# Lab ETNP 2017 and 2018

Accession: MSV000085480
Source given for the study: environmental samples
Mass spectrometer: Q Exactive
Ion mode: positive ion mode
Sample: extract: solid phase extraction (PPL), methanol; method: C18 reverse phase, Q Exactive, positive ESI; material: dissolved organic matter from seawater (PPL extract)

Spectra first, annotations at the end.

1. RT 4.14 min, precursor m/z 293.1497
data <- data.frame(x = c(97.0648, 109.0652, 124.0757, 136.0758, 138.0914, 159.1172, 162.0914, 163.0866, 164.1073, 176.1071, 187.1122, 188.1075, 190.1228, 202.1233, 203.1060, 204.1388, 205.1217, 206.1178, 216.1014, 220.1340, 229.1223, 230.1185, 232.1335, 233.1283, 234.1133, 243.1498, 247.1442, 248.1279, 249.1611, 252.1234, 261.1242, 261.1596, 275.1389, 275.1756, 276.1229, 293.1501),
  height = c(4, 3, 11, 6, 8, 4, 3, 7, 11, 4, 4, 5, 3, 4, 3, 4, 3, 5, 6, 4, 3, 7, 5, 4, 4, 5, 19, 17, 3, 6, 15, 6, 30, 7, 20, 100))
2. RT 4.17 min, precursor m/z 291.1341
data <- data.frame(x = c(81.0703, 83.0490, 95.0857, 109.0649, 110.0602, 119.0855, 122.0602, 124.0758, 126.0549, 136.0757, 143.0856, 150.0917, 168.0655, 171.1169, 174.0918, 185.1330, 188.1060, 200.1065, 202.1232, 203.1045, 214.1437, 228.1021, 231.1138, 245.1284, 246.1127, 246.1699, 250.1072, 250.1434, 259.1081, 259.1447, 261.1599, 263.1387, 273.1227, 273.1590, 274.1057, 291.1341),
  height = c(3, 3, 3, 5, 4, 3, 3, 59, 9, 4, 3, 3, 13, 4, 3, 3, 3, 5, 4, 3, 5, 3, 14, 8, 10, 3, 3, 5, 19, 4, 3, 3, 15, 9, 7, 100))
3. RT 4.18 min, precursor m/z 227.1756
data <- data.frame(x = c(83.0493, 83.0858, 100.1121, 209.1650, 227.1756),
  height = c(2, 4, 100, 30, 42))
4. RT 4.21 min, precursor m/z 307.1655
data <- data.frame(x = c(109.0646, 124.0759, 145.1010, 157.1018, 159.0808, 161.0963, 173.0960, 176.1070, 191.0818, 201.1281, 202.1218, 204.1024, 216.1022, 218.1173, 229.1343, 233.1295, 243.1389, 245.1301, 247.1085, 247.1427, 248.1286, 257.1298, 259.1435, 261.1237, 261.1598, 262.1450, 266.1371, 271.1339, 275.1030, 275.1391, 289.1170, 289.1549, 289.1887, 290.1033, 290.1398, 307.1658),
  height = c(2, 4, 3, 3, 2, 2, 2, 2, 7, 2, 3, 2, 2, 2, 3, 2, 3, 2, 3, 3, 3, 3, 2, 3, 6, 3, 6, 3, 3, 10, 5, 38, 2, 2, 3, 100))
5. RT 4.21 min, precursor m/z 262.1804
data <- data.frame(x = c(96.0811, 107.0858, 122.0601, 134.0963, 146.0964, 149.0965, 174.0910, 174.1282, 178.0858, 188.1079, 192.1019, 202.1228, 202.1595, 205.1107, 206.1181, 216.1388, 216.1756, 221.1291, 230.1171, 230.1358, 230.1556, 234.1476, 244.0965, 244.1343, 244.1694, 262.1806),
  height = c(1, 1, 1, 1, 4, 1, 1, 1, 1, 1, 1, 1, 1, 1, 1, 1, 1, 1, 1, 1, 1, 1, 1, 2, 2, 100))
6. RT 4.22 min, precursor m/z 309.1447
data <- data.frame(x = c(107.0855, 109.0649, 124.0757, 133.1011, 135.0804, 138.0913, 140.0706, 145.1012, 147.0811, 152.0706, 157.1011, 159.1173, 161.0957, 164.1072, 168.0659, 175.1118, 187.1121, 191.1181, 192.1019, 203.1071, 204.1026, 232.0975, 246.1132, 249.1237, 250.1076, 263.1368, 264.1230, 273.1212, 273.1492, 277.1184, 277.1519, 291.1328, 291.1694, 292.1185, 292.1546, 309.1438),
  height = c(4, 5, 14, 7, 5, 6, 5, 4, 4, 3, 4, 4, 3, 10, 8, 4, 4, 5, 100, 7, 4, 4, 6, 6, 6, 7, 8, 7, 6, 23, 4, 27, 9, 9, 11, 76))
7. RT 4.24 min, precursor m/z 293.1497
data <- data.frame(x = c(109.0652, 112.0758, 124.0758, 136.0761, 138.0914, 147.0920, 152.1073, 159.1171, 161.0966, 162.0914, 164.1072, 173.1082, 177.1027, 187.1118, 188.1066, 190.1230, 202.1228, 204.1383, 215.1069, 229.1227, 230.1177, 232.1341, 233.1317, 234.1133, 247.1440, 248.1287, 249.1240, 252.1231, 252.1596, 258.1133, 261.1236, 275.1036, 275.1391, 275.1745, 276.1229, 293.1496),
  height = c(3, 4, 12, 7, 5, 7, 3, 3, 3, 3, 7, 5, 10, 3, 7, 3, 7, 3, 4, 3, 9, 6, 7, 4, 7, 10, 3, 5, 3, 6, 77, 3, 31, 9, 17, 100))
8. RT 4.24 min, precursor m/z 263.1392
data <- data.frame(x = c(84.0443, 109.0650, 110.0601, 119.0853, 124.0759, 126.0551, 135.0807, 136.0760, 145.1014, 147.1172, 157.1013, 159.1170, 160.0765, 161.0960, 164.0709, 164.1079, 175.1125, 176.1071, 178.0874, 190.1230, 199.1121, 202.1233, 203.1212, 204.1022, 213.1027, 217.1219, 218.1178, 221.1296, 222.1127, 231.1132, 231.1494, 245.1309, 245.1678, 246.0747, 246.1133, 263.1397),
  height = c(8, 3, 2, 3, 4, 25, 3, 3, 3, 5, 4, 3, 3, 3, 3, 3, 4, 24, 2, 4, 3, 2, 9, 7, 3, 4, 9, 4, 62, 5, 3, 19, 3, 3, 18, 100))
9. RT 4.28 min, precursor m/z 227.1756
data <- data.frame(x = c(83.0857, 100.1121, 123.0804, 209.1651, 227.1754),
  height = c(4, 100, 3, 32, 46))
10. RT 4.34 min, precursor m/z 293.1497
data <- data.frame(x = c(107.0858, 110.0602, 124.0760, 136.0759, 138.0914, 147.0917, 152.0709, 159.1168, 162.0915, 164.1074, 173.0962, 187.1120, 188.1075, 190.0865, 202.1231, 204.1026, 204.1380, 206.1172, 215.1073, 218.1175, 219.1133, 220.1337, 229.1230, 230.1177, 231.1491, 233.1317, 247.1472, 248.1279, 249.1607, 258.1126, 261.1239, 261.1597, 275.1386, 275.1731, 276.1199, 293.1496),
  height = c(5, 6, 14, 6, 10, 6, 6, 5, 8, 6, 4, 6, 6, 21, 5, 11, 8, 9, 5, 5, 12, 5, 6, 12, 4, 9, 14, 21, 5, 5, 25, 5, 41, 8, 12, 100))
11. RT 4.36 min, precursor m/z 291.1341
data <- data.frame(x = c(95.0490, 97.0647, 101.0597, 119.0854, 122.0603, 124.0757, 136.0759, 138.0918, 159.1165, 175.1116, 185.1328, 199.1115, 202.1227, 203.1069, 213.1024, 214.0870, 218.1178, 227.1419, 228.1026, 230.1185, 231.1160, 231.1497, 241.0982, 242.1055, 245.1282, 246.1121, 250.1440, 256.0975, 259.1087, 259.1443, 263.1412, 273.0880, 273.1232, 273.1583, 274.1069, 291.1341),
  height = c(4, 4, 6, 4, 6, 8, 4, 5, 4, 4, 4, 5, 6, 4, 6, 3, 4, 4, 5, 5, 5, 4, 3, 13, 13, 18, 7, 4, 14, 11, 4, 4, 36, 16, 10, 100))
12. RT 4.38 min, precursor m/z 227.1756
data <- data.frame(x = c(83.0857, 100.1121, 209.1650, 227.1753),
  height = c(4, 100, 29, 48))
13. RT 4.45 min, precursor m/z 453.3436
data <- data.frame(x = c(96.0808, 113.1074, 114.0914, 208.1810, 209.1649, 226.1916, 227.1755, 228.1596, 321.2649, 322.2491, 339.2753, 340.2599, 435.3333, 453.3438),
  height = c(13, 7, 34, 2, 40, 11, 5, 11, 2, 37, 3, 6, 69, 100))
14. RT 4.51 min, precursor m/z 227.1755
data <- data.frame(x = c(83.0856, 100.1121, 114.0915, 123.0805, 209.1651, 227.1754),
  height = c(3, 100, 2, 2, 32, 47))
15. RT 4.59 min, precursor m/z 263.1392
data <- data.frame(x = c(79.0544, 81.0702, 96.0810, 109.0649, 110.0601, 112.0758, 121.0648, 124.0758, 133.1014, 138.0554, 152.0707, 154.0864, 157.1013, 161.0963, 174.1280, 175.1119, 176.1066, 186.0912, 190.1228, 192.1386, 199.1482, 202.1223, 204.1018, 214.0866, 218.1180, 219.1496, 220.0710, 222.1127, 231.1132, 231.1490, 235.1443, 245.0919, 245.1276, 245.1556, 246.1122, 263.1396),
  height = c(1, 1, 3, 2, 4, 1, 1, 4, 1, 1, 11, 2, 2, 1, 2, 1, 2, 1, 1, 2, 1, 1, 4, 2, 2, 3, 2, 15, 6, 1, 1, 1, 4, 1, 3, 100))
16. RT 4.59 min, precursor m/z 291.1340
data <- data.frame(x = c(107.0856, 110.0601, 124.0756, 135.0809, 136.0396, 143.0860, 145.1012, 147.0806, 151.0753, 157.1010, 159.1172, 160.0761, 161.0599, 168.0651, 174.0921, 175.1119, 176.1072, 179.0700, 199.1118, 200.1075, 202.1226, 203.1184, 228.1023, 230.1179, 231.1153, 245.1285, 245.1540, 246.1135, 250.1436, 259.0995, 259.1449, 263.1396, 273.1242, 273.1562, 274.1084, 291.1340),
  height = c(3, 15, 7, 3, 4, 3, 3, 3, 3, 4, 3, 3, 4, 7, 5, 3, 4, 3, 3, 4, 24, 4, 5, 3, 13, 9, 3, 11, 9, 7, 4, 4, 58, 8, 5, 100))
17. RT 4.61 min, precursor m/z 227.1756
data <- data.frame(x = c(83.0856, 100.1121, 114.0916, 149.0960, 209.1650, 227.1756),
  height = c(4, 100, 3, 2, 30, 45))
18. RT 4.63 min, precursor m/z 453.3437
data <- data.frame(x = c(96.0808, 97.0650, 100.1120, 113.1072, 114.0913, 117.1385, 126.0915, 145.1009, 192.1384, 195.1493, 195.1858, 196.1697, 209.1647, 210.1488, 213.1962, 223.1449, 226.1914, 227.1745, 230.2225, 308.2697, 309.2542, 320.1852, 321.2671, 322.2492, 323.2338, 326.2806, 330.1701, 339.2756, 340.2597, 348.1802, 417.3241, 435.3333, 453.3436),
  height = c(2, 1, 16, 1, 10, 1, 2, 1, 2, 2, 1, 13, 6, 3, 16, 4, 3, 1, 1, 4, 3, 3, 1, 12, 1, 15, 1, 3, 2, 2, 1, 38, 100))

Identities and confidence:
1 (293.1497): Ion C15H21N2O4+, likely [M+H]+ of C15H20N2O4; structure open.
Ranked candidates for C15H20N2O4 [M+H]+: 0.17 Bripiodionen, CC(C)C1OC(=C2C(=O)C(CC(N)=O)N=C2O)C=CC1C; 0.09 Epiderstatin, CC1CC(C)C(O)=NC1=CC(=O)CC1CC(=O)N=C(O)C1; 0.74 none of these
Assigned peaks: 293.1501: precursor; 276.1229: C15H18NO4+ loss of NH3; 275.1389: C15H19N2O3+ loss of H2O; 261.1242: C14H17N2O3+ loss of CH4O; 252.1234: C13H18NO4+ loss of C2H3N; 248.1279: C14H18NO3+ loss of CH3NO; 247.1442: C14H19N2O2+ loss of CH2O2; 234.1133: C13H16NO3+ loss of C2H5NO; 233.1283: C13H17N2O2+ loss of C2H4O2; 232.1335: C14H18NO2+ loss of CH3NO2; 230.1185: C14H16NO2+ loss of CH5NO2; 220.1340: C13H18NO2+ loss of C2H3NO2; 216.1014: C13H14NO2+ loss of C2H7NO2; 206.1178: C12H16NO2+ loss of C3H5NO2; 205.1217: C13H17O2+ loss of C2H4N2O2; 204.1388: C13H18NO+ loss of C2H3NO3; 203.1060: C13H15O2+ loss of C2H6N2O2; 202.1233: C13H16NO+ loss of C2H5NO3; 190.1228: C12H16NO+; 188.1075: C12H14NO+; 187.1122: C13H15O+; 176.1071: C11H14NO+; 164.1073: C10H14NO+; 163.0866: C9H11N2O+; 162.0914: C10H12NO+; 159.1172: C12H15+; 138.0914: C8H12NO+; 136.0758: C8H10NO+; 124.0757: C7H10NO+; 109.0652: C7H9O+; 97.0648: C6H9O+
2 (291.1341): Composition C15H19N2O4+; not identified further. Confidence 0.99.
Assigned peaks: 291.1341: precursor; 273.1227: C15H17N2O3+ loss of H2O; 263.1387: C14H19N2O3+ loss of CO; 259.1081: C14H15N2O3+ loss of CH4O; 250.1072: C13H16NO4+ loss of C2H3N; 246.1127: C14H16NO3+ loss of CH3NO; 245.1284: C14H17N2O2+ loss of CH2O2; 231.1138: C13H15N2O2+ loss of C2H4O2; 228.1021: C14H14NO2+ loss of CH5NO2; 202.1232: C13H16NO+ loss of C2H3NO3; 200.1065: C13H14NO+ loss of C2H5NO3; 185.1330: C14H17+; 174.0918: C11H12NO+; 171.1169: C13H15+; 168.0655: C8H10NO3+; 150.0917: C9H12NO+; 143.0856: C11H11+; 136.0757: C8H10NO+; 126.0549: C6H8NO2+; 124.0758: C7H10NO+; 122.0602: C7H8NO+; 119.0855: C9H11+; 110.0602: C6H8NO+; 109.0649: C7H9O+; 95.0857: C7H11+; 83.0490: C5H7O+; 81.0703: C6H9+
3 (227.1756): Composition C12H23N2O2+; not identified further. Confidence 1.00.
Assigned peaks: 227.1756: precursor; 209.1650: C12H21N2O+ loss of H2O; 100.1121: C6H14N+; 83.0858: C6H11+
4 (307.1655): Composition C16H23N2O4+; not identified further. Confidence 0.97.
Assigned peaks: 307.1658: precursor; 290.1398: C16H20NO4+ loss of NH3; 289.1549: C16H21N2O3+ loss of H2O; 275.1391: C15H19N2O3+ loss of CH4O; 261.1598: C15H21N2O2+ loss of CH2O2; 261.1237: C14H17N2O3+ loss of C2H6O; 259.1435: C15H19N2O2+ loss of CH4O2; 248.1286: C14H18NO3+ loss of C2H5NO; 247.1085: C13H15N2O3+ loss of C3H8O; 229.1343: C14H17N2O+ loss of C2H6O3; 218.1173: C13H16NO2+ loss of C3H7NO2; 216.1022: C13H14NO2+ loss of C3H9NO2; 204.1024: C12H14NO2+; 202.1218: C13H16NO+; 201.1281: C14H17O+; 191.0818: C10H11N2O2+; 176.1070: C11H14NO+; 173.0960: C12H13O+; 161.0963: C11H13O+; 159.0808: C11H11O+; 157.1018: C12H13+; 145.1010: C11H13+; 124.0759: C7H10NO+; 109.0646: C7H9O+
5 (262.1804): Composition C16H24NO2+; not identified further. Confidence 0.99.
Assigned peaks: 262.1806: precursor; 244.1694: C16H22NO+ loss of H2O; 216.1756: C15H22N+ loss of CH2O2; 216.1388: C14H18NO+ loss of C2H6O; 206.1181: C12H16NO2+ loss of C4H8; 205.1107: C12H15NO2+•; 202.1595: C14H20N+ loss of C2H4O2; 202.1228: C13H16NO+ loss of C3H8O; 192.1019: C11H14NO2+ loss of C5H10; 188.1079: C12H14NO+ loss of C4H10O; 178.0858: C10H12NO2+ loss of C6H12; 174.1282: C12H16N+ loss of C4H8O2; 174.0910: C11H12NO+ loss of C5H12O; 149.0965: C10H13O+; 146.0964: C10H12N+; 134.0963: C9H12N+; 122.0601: C7H8NO+; 107.0858: C8H11+; 96.0811: C6H10N+
6 (309.1447): Tentative composition C15H21N2O5+.
Assigned peaks: 309.1438: precursor; 292.1185: C15H18NO5+ loss of NH3; 277.1184: C14H17N2O4+ loss of CH4O; 264.1230: C14H18NO4+ loss of CH3NO; 250.1076: C13H16NO4+ loss of C2H5NO; 249.1237: C13H17N2O3+ loss of C2H4O2; 246.1132: C14H16NO3+ loss of CH5NO2; 232.0975: C13H14NO3+ loss of C2H7NO2; 203.1071: C13H15O2+; 192.1019: C11H14NO2+; 191.1181: C11H15N2O+; 187.1121: C13H15O+; 168.0659: C8H10NO3+; 164.1072: C10H14NO+; 159.1173: C12H15+; 157.1011: C12H13+; 145.1012: C11H13+; 140.0706: C7H10NO2+; 138.0913: C8H12NO+; 135.0804: C9H11O+; 133.1011: C10H13+; 124.0757: C7H10NO+; 109.0649: C7H9O+
7 (293.1497): Ion C15H21N2O4+, likely [M+H]+ of C15H20N2O4; structure open.
Assigned peaks: 293.1496: precursor; 276.1229: C15H18NO4+ loss of NH3; 275.1391: C15H19N2O3+ loss of H2O; 261.1236: C14H17N2O3+ loss of CH4O; 258.1133: C15H16NO3+ loss of H2O + NH3; 252.1231: C13H18NO4+ loss of C2H3N; 249.1240: C13H17N2O3+ loss of C2H4O; 248.1287: C14H18NO3+ loss of CH3NO; 247.1440: C14H19N2O2+ loss of CH2O2; 234.1133: C13H16NO3+ loss of C2H5NO; 232.1341: C14H18NO2+ loss of CH3NO2; 230.1177: C14H16NO2+ loss of CH5NO2; 215.1069: C14H15O2+ loss of CH6N2O2; 202.1228: C13H16NO+ loss of C2H5NO3; 188.1066: C12H14NO+; 187.1118: C13H15O+; 177.1027: C10H13N2O+; 173.1082: C11H13N2+; 164.1072: C10H14NO+; 161.0966: C11H13O+; 159.1171: C12H15+; 152.1073: C9H14NO+; 147.0920: C9H11N2+; 138.0914: C8H12NO+; 136.0761: C8H10NO+; 124.0758: C7H10NO+; 112.0758: C6H10NO+
8 (263.1392): Composition C14H19N2O3+; not identified further.
Assigned peaks: 263.1397: precursor; 246.1133: C14H16NO3+ loss of NH3; 231.1132: C13H15N2O2+ loss of CH4O; 222.1127: C12H16NO3+ loss of C2H3N; 218.1178: C13H16NO2+ loss of CH3NO; 213.1027: C13H13N2O+ loss of CH6O2; 204.1022: C12H14NO2+ loss of C2H5NO; 202.1233: C13H16NO+ loss of CH3NO2; 190.1230: C12H16NO+ loss of C2H3NO2; 176.1071: C11H14NO+ loss of C3H5NO2; 175.1125: C12H15O+ loss of C2H4N2O2; 164.1079: C10H14NO+ loss of C4H5NO2; 164.0709: C9H10NO2+ loss of C5H9NO; 161.0960: C11H13O+; 160.0765: C10H10NO+; 159.1170: C12H15+; 157.1013: C12H13+; 147.1172: C11H15+; 145.1014: C11H13+; 136.0760: C8H10NO+; 135.0807: C9H11O+; 126.0551: C6H8NO2+; 124.0759: C7H10NO+; 119.0853: C9H11+; 109.0650: C7H9O+; 84.0443: C4H6NO+
9 (227.1756): Composition C12H23N2O2+; not identified further. Confidence 1.00.
Assigned peaks: 227.1754: precursor; 209.1651: C12H21N2O+ loss of H2O; 100.1121: C6H14N+; 83.0857: C6H11+
10 (293.1497): Composition C15H21N2O4+; not identified further. Confidence 0.95.
Assigned peaks: 293.1496: precursor; 275.1386: C15H19N2O3+ loss of H2O; 261.1239: C14H17N2O3+ loss of CH4O; 258.1126: C15H16NO3+ loss of H2O + NH3; 249.1607: C14H21N2O2+ loss of CO2; 248.1279: C14H18NO3+ loss of CH3NO; 231.1491: C14H19N2O+ loss of CH2O3; 230.1177: C14H16NO2+ loss of CH5NO2; 220.1337: C13H18NO2+ loss of C2H3NO2; 219.1133: C12H15N2O2+ loss of C3H6O2; 218.1175: C13H16NO2+ loss of C2H5NO2; 215.1073: C14H15O2+ loss of CH6N2O2; 206.1172: C12H16NO2+ loss of C3H5NO2; 204.1380: C13H18NO+ loss of C2H3NO3; 204.1026: C12H14NO2+ loss of C3H7NO2; 202.1231: C13H16NO+ loss of C2H5NO3; 190.0865: C11H12NO2+; 188.1075: C12H14NO+; 187.1120: C13H15O+; 173.0962: C12H13O+; 164.1074: C10H14NO+; 162.0915: C10H12NO+; 159.1168: C12H15+; 152.0709: C8H10NO2+; 147.0917: C9H11N2+; 138.0914: C8H12NO+; 136.0759: C8H10NO+; 124.0760: C7H10NO+; 110.0602: C6H8NO+; 107.0858: C8H11+
11 (291.1341): Composition C15H19N2O4+; not identified further.
Assigned peaks: 291.1341: precursor; 274.1069: C15H16NO4+ loss of NH3; 273.1232: C15H17N2O3+ loss of H2O; 259.1087: C14H15N2O3+ loss of CH4O; 256.0975: C15H14NO3+ loss of H2O + NH3; 246.1121: C14H16NO3+ loss of CH3NO; 245.1282: C14H17N2O2+ loss of CH2O2; 242.1055: C14H14N2O2+•; 241.0982: C14H13N2O2+ loss of CH6O2; 230.1185: C14H16NO2+ loss of CH3NO2; 228.1026: C14H14NO2+ loss of CH5NO2; 218.1178: C13H16NO2+ loss of C2H3NO2; 214.0870: C13H12NO2+ loss of C2H7NO2; 213.1024: C13H13N2O+ loss of C2H6O3; 203.1069: C13H15O2+ loss of C2H4N2O2; 202.1227: C13H16NO+ loss of C2H3NO3; 199.1115: C14H15O+ loss of CH4N2O3; 185.1328: C14H17+; 175.1116: C12H15O+; 159.1165: C12H15+; 138.0918: C8H12NO+; 136.0759: C8H10NO+; 124.0757: C7H10NO+; 122.0603: C7H8NO+; 119.0854: C9H11+; 101.0597: C5H9O2+; 97.0647: C6H9O+; 95.0490: C6H7O+
12 (227.1756): Composition C12H23N2O2+; not identified further.
Assigned peaks: 227.1753: precursor; 209.1650: C12H21N2O+ loss of H2O; 100.1121: C6H14N+; 83.0857: C6H11+
13 (453.3436): Composition C24H45N4O4+; not identified further. Class: Lactams. Confidence 0.99.
Assigned peaks: 453.3438: precursor; 435.3333: C24H43N4O3+ loss of H2O; 340.2599: C18H34N3O3+; 339.2753: C18H35N4O2+; 322.2491: C18H32N3O2+; 228.1596: C12H22NO3+; 227.1755: C12H23N2O2+; 226.1916: C12H24N3O+; 209.1649: C12H21N2O+; 114.0914: C6H12NO+; 113.1074: C6H13N2+; 96.0808: C6H10N+
14 (227.1755): Composition C12H23N2O2+; not identified further. Confidence 1.00.
Assigned peaks: 227.1754: precursor; 209.1651: C12H21N2O+ loss of H2O; 100.1121: C6H14N+
15 (263.1392): Composition C14H19N2O3+; not identified further.
Assigned peaks: 263.1396: precursor; 246.1122: C14H16NO3+ loss of NH3; 245.1276: C14H17N2O2+ loss of H2O; 235.1443: C13H19N2O2+ loss of CO; 231.1132: C13H15N2O2+ loss of CH4O; 222.1127: C12H16NO3+ loss of C2H3N; 219.1496: C13H19N2O+ loss of CO2; 218.1180: C13H16NO2+ loss of CH3NO; 214.0866: C13H12NO2+ loss of CH7NO; 204.1018: C12H14NO2+ loss of C2H5NO; 202.1223: C13H16NO+ loss of CH3NO2; 192.1386: C12H18NO+ loss of C2HNO2; 190.1228: C12H16NO+ loss of C2H3NO2; 186.0912: C12H12NO+ loss of C2H7NO2; 176.1066: C11H14NO+ loss of C3H5NO2; 175.1119: C12H15O+ loss of C2H4N2O2; 174.1280: C12H16N+ loss of C2H3NO3; 161.0963: C11H13O+; 157.1013: C12H13+; 154.0864: C8H12NO2+; 152.0707: C8H10NO2+; 138.0554: C7H8NO2+; 133.1014: C10H13+; 124.0758: C7H10NO+; 121.0648: C8H9O+; 112.0758: C6H10NO+; 110.0601: C6H8NO+; 109.0649: C7H9O+; 96.0810: C6H10N+; 81.0702: C6H9+; 79.0544: C6H7+
16 (291.1340): Composition C15H19N2O4+; not identified further. Confidence 0.94.
Assigned peaks: 291.1340: precursor; 274.1084: C15H16NO4+ loss of NH3; 273.1242: C15H17N2O3+ loss of H2O; 263.1396: C14H19N2O3+ loss of CO; 246.1135: C14H16NO3+ loss of CH3NO; 245.1285: C14H17N2O2+ loss of CH2O2; 230.1179: C14H16NO2+ loss of CH3NO2; 228.1023: C14H14NO2+ loss of CH5NO2; 203.1184: C12H15N2O+ loss of C3H4O3; 202.1226: C13H16NO+ loss of C2H3NO3; 200.1075: C13H14NO+ loss of C2H5NO3; 199.1118: C14H15O+ loss of CH4N2O3; 179.0700: C10H11O3+; 176.1072: C11H14NO+; 175.1119: C12H15O+; 174.0921: C11H12NO+; 168.0651: C8H10NO3+; 161.0599: C10H9O2+; 160.0761: C10H10NO+; 159.1172: C12H15+; 157.1010: C12H13+; 151.0753: C9H11O2+; 147.0806: C10H11O+; 145.1012: C11H13+; 143.0860: C11H11+; 136.0396: C7H6NO2+; 135.0809: C9H11O+; 124.0756: C7H10NO+; 110.0601: C6H8NO+; 107.0856: C8H11+
17 (227.1756): Composition C12H23N2O2+; not identified further.
Assigned peaks: 227.1756: precursor; 209.1650: C12H21N2O+ loss of H2O; 100.1121: C6H14N+; 83.0856: C6H11+
18 (453.3437): Composition C24H45N4O4+; not identified further. Class: Lactams.
Assigned peaks: 453.3436: precursor; 435.3333: C24H43N4O3+ loss of H2O; 340.2597: C18H34N3O3+; 339.2756: C18H35N4O2+; 326.2806: C18H36N3O2+; 322.2492: C18H32N3O2+; 309.2542: C18H33N2O2+; 308.2697: C18H34N3O+; 226.1914: C12H24N3O+; 223.1449: C12H19N2O2+; 213.1962: C12H25N2O+; 210.1488: C12H20NO2+; 209.1647: C12H21N2O+; 196.1697: C12H22NO+; 195.1493: C11H19N2O+; 192.1384: C12H18NO+; 126.0915: C7H12NO+; 114.0913: C6H12NO+; 100.1120: C6H14N+; 96.0808: C6H10N+
